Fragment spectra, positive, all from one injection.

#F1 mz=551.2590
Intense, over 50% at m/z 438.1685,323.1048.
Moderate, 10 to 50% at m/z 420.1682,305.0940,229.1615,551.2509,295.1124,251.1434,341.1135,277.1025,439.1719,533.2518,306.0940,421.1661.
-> Fragment formulas: 438.1685 C24H20N7O2+, 306.0940 C19H13FNO2+, 251.1434 C11H16FN6+, 229.1615 C13H22FO2+. Ion C27H32FN8O4+; neutral C27H31FN8O4, RDBE 16; structure open. RT 1.3 min.

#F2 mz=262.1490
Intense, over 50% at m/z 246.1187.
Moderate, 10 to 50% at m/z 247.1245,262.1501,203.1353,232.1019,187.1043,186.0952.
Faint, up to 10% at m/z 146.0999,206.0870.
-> Best formula C12H23NO3S as [M+H]+; not identified further. RT 2.7 min.

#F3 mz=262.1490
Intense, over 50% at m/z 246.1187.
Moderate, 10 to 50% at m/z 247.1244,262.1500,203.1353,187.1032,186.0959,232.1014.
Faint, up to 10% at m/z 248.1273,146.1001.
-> Fragment formulas: 246.1187 C11H20NO3S+, 232.1014 C10H18NO3S+, 186.0959 C9H16NOS+, 146.1001 C7H16NS+. Ion C12H24NO3S+; neutral C12H23NO3S, RDBE 2; structure open. RT 2.8 min.

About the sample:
Source: Burkholderia glumae
MS platform: Xevo G2 Q-Tof
Preparation in this study: Extracts from agar cultures analysed by LC-MS on a Xevo G2 Q-Tof, centroid data; three injections per sample.
Data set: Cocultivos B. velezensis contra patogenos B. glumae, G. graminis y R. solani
